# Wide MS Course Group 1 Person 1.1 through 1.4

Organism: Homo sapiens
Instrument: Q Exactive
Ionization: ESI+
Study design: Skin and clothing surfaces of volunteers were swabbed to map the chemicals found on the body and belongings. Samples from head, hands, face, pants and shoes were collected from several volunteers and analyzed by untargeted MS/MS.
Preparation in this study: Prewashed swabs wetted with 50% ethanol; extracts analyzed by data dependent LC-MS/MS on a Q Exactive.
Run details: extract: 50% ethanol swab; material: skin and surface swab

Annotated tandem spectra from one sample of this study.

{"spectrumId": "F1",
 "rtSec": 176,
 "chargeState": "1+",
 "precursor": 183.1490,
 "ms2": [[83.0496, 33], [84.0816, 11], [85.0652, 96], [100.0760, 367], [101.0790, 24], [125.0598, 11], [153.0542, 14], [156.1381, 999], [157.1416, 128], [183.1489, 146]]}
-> Likely formula C10H18N2O ([M+H]+, ion C10H19N2O+).
Peaks:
85.0652 C5H9O+ (loss of C5H10N2)
100.0760 C5H10NO+ (loss of C5H9N)
156.1381 C9H18NO+ (loss of HCN)
183.1489 C10H19N2O+ precursor

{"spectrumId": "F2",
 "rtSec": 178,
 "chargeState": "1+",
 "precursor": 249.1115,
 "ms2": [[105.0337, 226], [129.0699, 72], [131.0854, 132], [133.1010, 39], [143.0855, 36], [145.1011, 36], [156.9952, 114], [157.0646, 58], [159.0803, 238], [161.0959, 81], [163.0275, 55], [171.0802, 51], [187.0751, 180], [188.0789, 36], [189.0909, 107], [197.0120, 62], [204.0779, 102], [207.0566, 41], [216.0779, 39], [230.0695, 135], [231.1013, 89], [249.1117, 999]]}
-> Composition C14H17O4+; not identified further.
Peaks:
105.0337 C7H5O+ (loss of C7H12O3)
129.0699 C10H9+ (loss of C4H8O4)
131.0854 C10H11+ (loss of C4H6O4)
133.1010 C10H13+ (loss of C4H4O4)
143.0855 C11H11+ (loss of C3H6O4)
145.1011 C11H13+ (loss of C3H4O4)
157.0646 C11H9O+ (loss of C3H8O3)
159.0803 C11H11O+ (loss of C3H6O3)
161.0959 C11H13O+ (loss of C3H4O3)
171.0802 C12H11O+ (loss of C2H6O3)
187.0751 C12H11O2+ (loss of C2H6O2)
189.0909 C12H13O2+ (loss of C2H4O2)
204.0779 C12H12O3+•
216.0779 C13H12O3+•
231.1013 C14H15O3+ (loss of H2O)
249.1117 C14H17O4+ precursor

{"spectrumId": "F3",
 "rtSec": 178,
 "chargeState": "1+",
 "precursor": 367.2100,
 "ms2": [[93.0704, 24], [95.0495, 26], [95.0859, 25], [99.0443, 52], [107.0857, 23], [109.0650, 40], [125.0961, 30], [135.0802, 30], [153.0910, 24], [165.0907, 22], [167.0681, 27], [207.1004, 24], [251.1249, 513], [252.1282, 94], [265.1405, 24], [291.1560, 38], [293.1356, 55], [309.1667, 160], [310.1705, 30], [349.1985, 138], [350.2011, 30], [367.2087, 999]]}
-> Composition C18H32NaO6+; not identified further. Another ion of the same compound would help confirm this.
Peaks:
93.0704 C7H9+
95.0495 C6H7O+
95.0859 C7H11+
99.0443 C5H7O2+
107.0857 C8H11+
109.0650 C7H9O+
135.0802 C9H11O+
153.0910 C9H13O2+
165.0907 C10H13O2+
167.0681 C7H12NaO3+
251.1249 C12H20NaO4+ (loss of C6H12O2)
265.1405 C13H22NaO4+ (loss of C5H10O2)
291.1560 C15H24NaO4+ (loss of C3H8O2)
293.1356 C14H22NaO5+ (loss of C4H10O)
309.1667 C15H26NaO5+ (loss of C3H6O)
349.1985 C18H30NaO5+ (loss of H2O)
367.2087 C18H32NaO6+ precursor

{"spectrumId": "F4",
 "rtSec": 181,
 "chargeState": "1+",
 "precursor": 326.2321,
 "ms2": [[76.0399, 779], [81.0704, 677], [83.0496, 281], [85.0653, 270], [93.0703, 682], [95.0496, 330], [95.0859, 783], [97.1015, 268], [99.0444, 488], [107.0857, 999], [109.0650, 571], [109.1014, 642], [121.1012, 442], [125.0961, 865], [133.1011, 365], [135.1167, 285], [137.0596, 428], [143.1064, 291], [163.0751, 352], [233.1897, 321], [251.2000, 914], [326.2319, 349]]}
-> Composition C18H32NO4+; not identified further. Class: Carboxylic acids and derivatives.
Peaks:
76.0399 C2H6NO2+
81.0704 C6H9+
83.0496 C5H7O+
85.0653 C5H9O+
93.0703 C7H9+
95.0496 C6H7O+
95.0859 C7H11+
97.1015 C7H13+
99.0444 C5H7O2+
107.0857 C8H11+
109.0650 C7H9O+
109.1014 C8H13+
121.1012 C9H13+
133.1011 C10H13+ (loss of C8H19NO4)
135.1167 C10H15+ (loss of C8H17NO4)
137.0596 C8H9O2+ (loss of C10H23NO2)
143.1064 C8H15O2+ (loss of C10H17NO2)
163.0751 C10H11O2+ (loss of C8H21NO2)
233.1897 C16H25O+ (loss of C2H7NO3)
251.2000 C16H27O2+ (loss of C2H5NO2)
326.2319 C18H32NO4+ precursor

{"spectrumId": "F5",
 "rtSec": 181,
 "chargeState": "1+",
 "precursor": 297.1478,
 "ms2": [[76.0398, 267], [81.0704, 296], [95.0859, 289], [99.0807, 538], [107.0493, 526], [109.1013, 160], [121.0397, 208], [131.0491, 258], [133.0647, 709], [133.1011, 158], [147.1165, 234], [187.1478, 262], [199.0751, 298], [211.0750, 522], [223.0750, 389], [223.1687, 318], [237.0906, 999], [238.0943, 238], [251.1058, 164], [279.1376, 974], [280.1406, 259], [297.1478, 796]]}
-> Composition C19H21O3+; not identified further.
Peaks:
81.0704 C6H9+
95.0859 C7H11+
99.0807 C6H11O+ (loss of C13H10O2)
107.0493 C7H7O+ (loss of C12H14O2)
109.1013 C8H13+ (loss of C11H8O3)
131.0491 C9H7O+ (loss of C10H14O2)
133.0647 C9H9O+ (loss of C10H12O2)
133.1011 C10H13+ (loss of C9H8O3)
147.1165 C11H15+ (loss of C8H6O3)
199.0751 C13H11O2+ (loss of C6H10O)
211.0750 C14H11O2+ (loss of C5H10O)
223.0750 C15H11O2+ (loss of C4H10O)
237.0906 C16H13O2+ (loss of C3H8O)
251.1058 C17H15O2+ (loss of C2H6O)
279.1376 C19H19O2+ (loss of H2O)
297.1478 C19H21O3+ precursor

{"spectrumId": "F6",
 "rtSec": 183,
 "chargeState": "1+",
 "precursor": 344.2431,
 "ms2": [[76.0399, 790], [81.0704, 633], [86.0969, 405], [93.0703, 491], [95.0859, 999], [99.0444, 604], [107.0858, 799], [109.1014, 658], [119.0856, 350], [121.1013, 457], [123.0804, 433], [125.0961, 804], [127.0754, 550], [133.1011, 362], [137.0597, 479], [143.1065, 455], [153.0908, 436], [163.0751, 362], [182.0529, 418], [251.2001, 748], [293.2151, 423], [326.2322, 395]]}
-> Likely formula C18H33NO5 ([M+H]+, ion C18H34NO5+).
Peaks:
76.0399 C2H6NO2+
81.0704 C6H9+
86.0969 C5H12N+
93.0703 C7H9+
95.0859 C7H11+
99.0444 C5H7O2+
107.0858 C8H11+
109.1014 C8H13+
119.0856 C9H11+
121.1013 C9H13+
127.0754 C7H11O2+
133.1011 C10H13+
137.0597 C8H9O2+
143.1065 C8H15O2+
153.0908 C9H13O2+ (loss of C9H21NO3)
163.0751 C10H11O2+ (loss of C8H23NO3)
251.2001 C16H27O2+ (loss of C2H7NO3)
326.2322 C18H32NO4+ (loss of H2O)

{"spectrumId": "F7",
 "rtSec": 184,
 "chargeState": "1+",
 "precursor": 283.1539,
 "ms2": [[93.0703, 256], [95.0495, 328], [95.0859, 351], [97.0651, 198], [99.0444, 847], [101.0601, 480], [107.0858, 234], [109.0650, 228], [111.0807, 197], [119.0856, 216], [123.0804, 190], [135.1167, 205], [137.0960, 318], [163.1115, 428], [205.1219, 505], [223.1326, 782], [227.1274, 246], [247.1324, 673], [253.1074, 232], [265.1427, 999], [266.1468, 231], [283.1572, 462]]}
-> Composition C15H23O5+; not identified further.
Peaks:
93.0703 C7H9+ (loss of C8H14O5)
95.0495 C6H7O+ (loss of C9H16O4)
95.0859 C7H11+ (loss of C8H12O5)
97.0651 C6H9O+ (loss of C9H14O4)
99.0444 C5H7O2+ (loss of C10H16O3)
101.0601 C5H9O2+ (loss of C10H14O3)
107.0858 C8H11+ (loss of C7H12O5)
109.0650 C7H9O+ (loss of C8H14O4)
111.0807 C7H11O+ (loss of C8H12O4)
119.0856 C9H11+ (loss of C6H12O5)
135.1167 C10H15+ (loss of C5H8O5)
137.0960 C9H13O+ (loss of C6H10O4)
163.1115 C11H15O+ (loss of C4H8O4)
205.1219 C13H17O2+ (loss of C2H6O3)
223.1326 C13H19O3+ (loss of C2H4O2)
227.1274 C12H19O4+ (loss of C3H4O)
247.1324 C15H19O3+ (loss of 2 H2O)
253.1074 C13H17O5+ (loss of C2H6)
265.1427 C15H21O4+ (loss of H2O)
283.1572 C15H23O5+ precursor

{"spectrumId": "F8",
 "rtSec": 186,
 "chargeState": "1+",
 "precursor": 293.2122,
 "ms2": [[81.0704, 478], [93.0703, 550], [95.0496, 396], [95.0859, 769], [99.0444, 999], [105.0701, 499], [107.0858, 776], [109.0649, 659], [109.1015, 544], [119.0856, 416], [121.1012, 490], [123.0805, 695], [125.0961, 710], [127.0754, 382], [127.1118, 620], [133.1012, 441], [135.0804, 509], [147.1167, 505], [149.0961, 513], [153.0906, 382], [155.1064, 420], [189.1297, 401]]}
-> Composition C18H29O3+; not identified further.
Peaks:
81.0704 C6H9+
93.0703 C7H9+
95.0496 C6H7O+ (loss of C12H22O2)
95.0859 C7H11+ (loss of C11H18O3)
99.0444 C5H7O2+ (loss of C13H22O)
105.0701 C8H9+ (loss of C10H20O3)
107.0858 C8H11+ (loss of C10H18O3)
109.0649 C7H9O+ (loss of C11H20O2)
109.1015 C8H13+ (loss of C10H16O3)
119.0856 C9H11+ (loss of C9H18O3)
121.1012 C9H13+ (loss of C9H16O3)
127.0754 C7H11O2+ (loss of C11H18O)
127.1118 C8H15O+ (loss of C10H14O2)
133.1012 C10H13+ (loss of C8H16O3)
135.0804 C9H11O+ (loss of C9H18O2)
147.1167 C11H15+ (loss of C7H14O3)
149.0961 C10H13O+ (loss of C8H16O2)
153.0906 C9H13O2+ (loss of C9H16O)
155.1064 C9H15O2+ (loss of C9H14O)

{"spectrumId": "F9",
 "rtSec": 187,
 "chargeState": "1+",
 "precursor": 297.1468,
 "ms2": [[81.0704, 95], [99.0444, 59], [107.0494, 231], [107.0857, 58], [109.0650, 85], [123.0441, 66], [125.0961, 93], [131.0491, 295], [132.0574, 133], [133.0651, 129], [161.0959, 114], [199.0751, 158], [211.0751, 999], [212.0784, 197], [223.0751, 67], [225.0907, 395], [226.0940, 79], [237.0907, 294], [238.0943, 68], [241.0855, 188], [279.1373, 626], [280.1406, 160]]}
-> Likely formula C19H20O3 ([M+H]+, ion C19H21O3+).
Ranked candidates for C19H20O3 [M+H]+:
Acerogenin L, O=C1CCCCc2ccc(cc2)Oc2cc(ccc2O)CC1 0.06
Oc1ccc2cc1Oc1ccc(cc1)CCC(O)CCC=C2 (in silico) 0.04
not listed 0.90
Peaks:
81.0704 C6H9+
99.0444 C5H7O2+ (loss of C14H14O)
107.0494 C7H7O+ (loss of C12H14O2)
107.0857 C8H11+ (loss of C11H10O3)
109.0650 C7H9O+ (loss of C12H12O2)
123.0441 C7H7O2+ (loss of C12H14O)
131.0491 C9H7O+ (loss of C10H14O2)
132.0574 C9H8O+•
133.0651 C9H9O+ (loss of C10H12O2)
161.0959 C11H13O+ (loss of C8H8O2)
199.0751 C13H11O2+ (loss of C6H10O)
211.0751 C14H11O2+ (loss of C5H10O)
223.0751 C15H11O2+ (loss of C4H10O)
225.0907 C15H13O2+ (loss of C4H8O)
237.0907 C16H13O2+ (loss of C3H8O)
241.0855 C15H13O3+ (loss of C4H8)
279.1373 C19H19O2+ (loss of H2O)

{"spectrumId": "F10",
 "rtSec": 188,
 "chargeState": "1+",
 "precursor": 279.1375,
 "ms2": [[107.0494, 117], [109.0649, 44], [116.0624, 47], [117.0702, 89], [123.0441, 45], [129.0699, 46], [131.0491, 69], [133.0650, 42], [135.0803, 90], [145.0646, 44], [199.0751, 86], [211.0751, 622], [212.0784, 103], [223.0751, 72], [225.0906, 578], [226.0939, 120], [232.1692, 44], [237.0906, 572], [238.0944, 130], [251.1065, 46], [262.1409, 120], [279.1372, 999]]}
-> Composition C19H19O2+; not identified further.
Peaks:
107.0494 C7H7O+ (loss of C12H12O)
109.0649 C7H9O+ (loss of C12H10O)
117.0702 C9H9+ (loss of C10H10O2)
123.0441 C7H7O2+ (loss of C12H12)
129.0699 C10H9+ (loss of C9H10O2)
131.0491 C9H7O+ (loss of C10H12O)
133.0650 C9H9O+ (loss of C10H10O)
135.0803 C9H11O+ (loss of C10H8O)
145.0646 C10H9O+ (loss of C9H10O)
199.0751 C13H11O2+ (loss of C6H8)
211.0751 C14H11O2+ (loss of C5H8)
223.0751 C15H11O2+ (loss of C4H8)
225.0906 C15H13O2+ (loss of C4H6)
237.0906 C16H13O2+ (loss of C3H6)
251.1065 C17H15O2+ (loss of C2H4)
279.1372 C19H19O2+ precursor

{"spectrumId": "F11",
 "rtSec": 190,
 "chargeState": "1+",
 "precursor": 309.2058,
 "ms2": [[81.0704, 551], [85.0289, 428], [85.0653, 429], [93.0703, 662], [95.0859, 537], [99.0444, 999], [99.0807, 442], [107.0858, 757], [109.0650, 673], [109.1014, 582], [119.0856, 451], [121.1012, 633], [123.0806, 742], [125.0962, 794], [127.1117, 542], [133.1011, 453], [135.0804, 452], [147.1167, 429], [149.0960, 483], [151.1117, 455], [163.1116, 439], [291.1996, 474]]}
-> Composition C18H29O4+; not identified further.
Peaks:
81.0704 C6H9+
85.0289 C4H5O2+
85.0653 C5H9O+
93.0703 C7H9+
95.0859 C7H11+
99.0444 C5H7O2+
99.0807 C6H11O+
107.0858 C8H11+
109.0650 C7H9O+
109.1014 C8H13+
119.0856 C9H11+ (loss of C9H18O4)
121.1012 C9H13+ (loss of C9H16O4)
127.1117 C8H15O+ (loss of C10H14O3)
133.1011 C10H13+ (loss of C8H16O4)
135.0804 C9H11O+ (loss of C9H18O3)
147.1167 C11H15+ (loss of C7H14O4)
149.0960 C10H13O+ (loss of C8H16O3)
151.1117 C10H15O+ (loss of C8H14O3)
163.1116 C11H15O+ (loss of C7H14O3)

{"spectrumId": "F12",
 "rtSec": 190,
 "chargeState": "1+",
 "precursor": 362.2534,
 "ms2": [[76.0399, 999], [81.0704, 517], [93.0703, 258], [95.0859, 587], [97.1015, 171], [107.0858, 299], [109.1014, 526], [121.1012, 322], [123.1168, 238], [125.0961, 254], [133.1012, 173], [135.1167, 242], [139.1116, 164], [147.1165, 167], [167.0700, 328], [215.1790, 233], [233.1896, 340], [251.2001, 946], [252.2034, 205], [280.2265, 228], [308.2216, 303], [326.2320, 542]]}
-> Likely formula C18H35NO6 ([M+H]+, ion C18H36NO6+).
Ranked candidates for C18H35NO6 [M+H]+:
O=C(O)CNC(=O)CCCCCCCC(O)C(O)CCCCCCO (in silico) 0.16
not listed 0.84
Peaks:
76.0399 C2H6NO2+
81.0704 C6H9+
93.0703 C7H9+
95.0859 C7H11+
97.1015 C7H13+
107.0858 C8H11+
109.1014 C8H13+
121.1012 C9H13+
123.1168 C9H15+
133.1012 C10H13+
135.1167 C10H15+
139.1116 C9H15O+
147.1165 C11H15+
167.0700 C9H11O3+ (loss of C9H25NO3)
215.1790 C16H23+ (loss of C2H13NO6)
233.1896 C16H25O+ (loss of C2H11NO5)
251.2001 C16H27O2+ (loss of C2H9NO4)
280.2265 C17H30NO2+ (loss of CH6O4)
308.2216 C18H30NO3+ (loss of 3 H2O)
326.2320 C18H32NO4+ (loss of 2 H2O)
